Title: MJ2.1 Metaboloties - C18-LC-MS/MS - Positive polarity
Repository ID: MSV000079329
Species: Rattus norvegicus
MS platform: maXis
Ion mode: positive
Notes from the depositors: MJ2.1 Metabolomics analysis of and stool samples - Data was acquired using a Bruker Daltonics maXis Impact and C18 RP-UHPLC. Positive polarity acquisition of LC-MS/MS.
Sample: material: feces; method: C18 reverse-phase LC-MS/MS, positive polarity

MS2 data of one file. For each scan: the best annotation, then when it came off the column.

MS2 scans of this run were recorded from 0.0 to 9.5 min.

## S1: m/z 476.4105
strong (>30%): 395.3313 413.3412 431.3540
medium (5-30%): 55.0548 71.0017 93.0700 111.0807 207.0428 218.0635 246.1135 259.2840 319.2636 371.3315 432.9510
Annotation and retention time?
Ion formula C30H54NO3+; adduct and structure open. Estimated probability 0.99. Eluted at 8.7 min.
Peak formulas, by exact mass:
  m/z 55.0548 C4H7+
  m/z 93.0700 C7H9+
  m/z 111.0807 C7H11O+
  m/z 319.2636 C21H35O2+
  m/z 371.3315 C26H43O+
  m/z 395.3313 C28H43O+ loss of C2H11NO2
  m/z 413.3412 C28H45O2+ loss of C2H9NO
  m/z 431.3540 C28H47O3+ loss of C2H7N

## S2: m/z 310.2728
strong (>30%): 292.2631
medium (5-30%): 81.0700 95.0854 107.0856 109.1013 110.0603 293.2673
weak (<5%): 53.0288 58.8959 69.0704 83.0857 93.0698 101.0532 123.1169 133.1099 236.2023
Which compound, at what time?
Ion formula C19H36NO2+; adduct and structure open. Estimated probability 1.00. Eluted at 6.9 min.
Peak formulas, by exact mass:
  m/z 81.0700 C6H9+
  m/z 95.0854 C7H11+
  m/z 107.0856 C8H11+
  m/z 109.1013 C8H13+
  m/z 110.0603 C6H8NO+
  m/z 292.2631 C19H34NO+ loss of H2O

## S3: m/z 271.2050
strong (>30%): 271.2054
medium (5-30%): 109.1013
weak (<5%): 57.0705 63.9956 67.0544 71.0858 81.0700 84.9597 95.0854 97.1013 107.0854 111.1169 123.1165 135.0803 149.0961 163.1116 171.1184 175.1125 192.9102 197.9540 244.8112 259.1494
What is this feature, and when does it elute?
Ion formula C19H27O+; adduct and structure open. Estimated probability 1.00. Eluted at 7.0 min.
Peak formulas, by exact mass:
  m/z 67.0544 C5H7+
  m/z 71.0858 C5H11+
  m/z 81.0700 C6H9+
  m/z 95.0854 C7H11+
  m/z 97.1013 C7H13+
  m/z 107.0854 C8H11+
  m/z 109.1013 C8H13+
  m/z 111.1169 C8H15+
  m/z 123.1165 C9H15+
  m/z 135.0803 C9H11O+
  m/z 149.0961 C10H13O+
  m/z 163.1116 C11H15O+
  m/z 175.1125 C12H15O+ loss of C7H12
  m/z 271.2054 C19H27O+ (precursor)

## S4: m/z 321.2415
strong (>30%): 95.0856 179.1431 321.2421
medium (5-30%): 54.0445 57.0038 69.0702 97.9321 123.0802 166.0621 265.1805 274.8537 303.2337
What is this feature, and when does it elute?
Ion formula C20H33O3+; adduct and structure open. Estimated probability 1.00. Eluted at 7.2 min.
Peak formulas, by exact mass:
  m/z 69.0702 C5H9+
  m/z 95.0856 C7H11+
  m/z 123.0802 C8H11O+
  m/z 166.0621 C9H10O3+•
  m/z 179.1431 C12H19O+
  m/z 265.1805 C16H25O3+ loss of C4H8
  m/z 321.2421 C20H33O3+ (precursor)

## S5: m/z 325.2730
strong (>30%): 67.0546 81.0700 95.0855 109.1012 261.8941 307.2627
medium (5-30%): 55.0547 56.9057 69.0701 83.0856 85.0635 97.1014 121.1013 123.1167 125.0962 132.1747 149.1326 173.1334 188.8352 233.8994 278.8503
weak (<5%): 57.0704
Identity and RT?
Ion formula C20H37O3+; adduct and structure open. Estimated probability 1.00. Eluted at 7.3 min.
Peak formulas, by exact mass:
  m/z 55.0547 C4H7+
  m/z 57.0704 C4H9+
  m/z 67.0546 C5H7+
  m/z 69.0701 C5H9+
  m/z 81.0700 C6H9+
  m/z 83.0856 C6H11+
  m/z 95.0855 C7H11+
  m/z 97.1014 C7H13+
  m/z 109.1012 C8H13+
  m/z 121.1013 C9H13+
  m/z 123.1167 C9H15+
  m/z 125.0962 C8H13O+
  m/z 149.1326 C11H17+
  m/z 173.1334 C13H17+
  m/z 307.2627 C20H35O2+ loss of H2O

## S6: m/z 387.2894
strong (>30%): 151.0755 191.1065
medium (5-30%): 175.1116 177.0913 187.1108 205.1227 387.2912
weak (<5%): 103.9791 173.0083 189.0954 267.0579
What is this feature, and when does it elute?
Tentative composition C25H39O3+. Estimated probability 0.89. Eluted at 7.2 min.
Peak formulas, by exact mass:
  m/z 151.0755 C9H11O2+
  m/z 175.1116 C12H15O+
  m/z 177.0913 C11H13O2+
  m/z 187.1108 C13H15O+
  m/z 191.1065 C12H15O2+
  m/z 205.1227 C13H17O2+
  m/z 387.2912 C25H39O3+ (precursor)

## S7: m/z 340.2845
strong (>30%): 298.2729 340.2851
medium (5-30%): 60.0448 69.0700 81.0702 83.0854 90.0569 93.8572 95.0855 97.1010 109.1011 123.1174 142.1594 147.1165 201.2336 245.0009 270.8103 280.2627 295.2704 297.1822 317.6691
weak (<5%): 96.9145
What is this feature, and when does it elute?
Ion formula C20H38NO3+; adduct and structure open. Estimated probability 1.00. Eluted at 7.1 min.
Peak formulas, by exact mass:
  m/z 60.0448 C2H6NO+
  m/z 69.0700 C5H9+
  m/z 81.0702 C6H9+
  m/z 83.0854 C6H11+
  m/z 95.0855 C7H11+
  m/z 97.1010 C7H13+
  m/z 109.1011 C8H13+
  m/z 123.1174 C9H15+
  m/z 142.1594 C9H20N+
  m/z 147.1165 C11H15+
  m/z 280.2627 C18H34NO+ loss of C2H4O2
  m/z 298.2729 C18H36NO2+ loss of C2H2O
  m/z 340.2851 C20H38NO3+ (precursor)

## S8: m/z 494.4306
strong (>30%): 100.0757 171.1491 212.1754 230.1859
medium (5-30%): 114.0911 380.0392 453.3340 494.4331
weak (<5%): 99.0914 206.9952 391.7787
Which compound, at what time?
C29H56N3O3+; most likely C29H55N3O3 as [M+H]+. No structure assigned. Estimated probability 0.90. Eluted at 7.1 min.
Peak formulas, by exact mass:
  m/z 99.0914 C5H11N2+
  m/z 100.0757 C5H10NO+
  m/z 114.0911 C6H12NO+
  m/z 171.1491 C9H19N2O+
  m/z 212.1754 C11H22N3O+
  m/z 230.1859 C11H24N3O2+
  m/z 494.4331 C29H56N3O3+ (precursor)

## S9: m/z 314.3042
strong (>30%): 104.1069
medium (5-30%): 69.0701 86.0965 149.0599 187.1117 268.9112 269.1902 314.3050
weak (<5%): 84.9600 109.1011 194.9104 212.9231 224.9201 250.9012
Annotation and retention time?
C19H40NO2+; most likely C19H39NO2 as [M+H]+. No structure assigned. Estimated probability 0.94. Eluted at 7.1 min.
Structure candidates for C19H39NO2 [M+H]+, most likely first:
  N-[(2R)-1-hydroxy-3-methylbutan-2-yl]tetradecanamide, CCCCCCCCCCCCCC(=O)NC(CO)C(C)C (0.16)
  none of these (0.84)
Peak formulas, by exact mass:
  m/z 69.0701 C5H9+
  m/z 86.0965 C5H12N+
  m/z 104.1069 C5H14NO+
  m/z 314.3050 C19H40NO2+ (precursor)

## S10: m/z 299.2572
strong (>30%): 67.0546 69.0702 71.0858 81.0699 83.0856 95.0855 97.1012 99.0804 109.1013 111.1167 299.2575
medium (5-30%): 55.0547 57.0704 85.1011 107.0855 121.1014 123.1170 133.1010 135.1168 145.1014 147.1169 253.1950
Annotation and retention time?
Ion formula C18H35O3+; adduct and structure open. Estimated probability 1.00. Eluted at 6.9 min.
Peak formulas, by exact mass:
  m/z 55.0547 C4H7+
  m/z 57.0704 C4H9+
  m/z 67.0546 C5H7+
  m/z 69.0702 C5H9+
  m/z 71.0858 C5H11+
  m/z 81.0699 C6H9+
  m/z 83.0856 C6H11+
  m/z 85.1011 C6H13+
  m/z 95.0855 C7H11+
  m/z 97.1012 C7H13+
  m/z 99.0804 C6H11O+
  m/z 107.0855 C8H11+
  m/z 109.1013 C8H13+
  m/z 111.1167 C8H15+
  m/z 121.1014 C9H13+
  m/z 123.1170 C9H15+
  m/z 133.1010 C10H13+
  m/z 135.1168 C10H15+
  m/z 145.1014 C11H13+
  m/z 147.1169 C11H15+
  m/z 299.2575 C18H35O3+ (precursor)
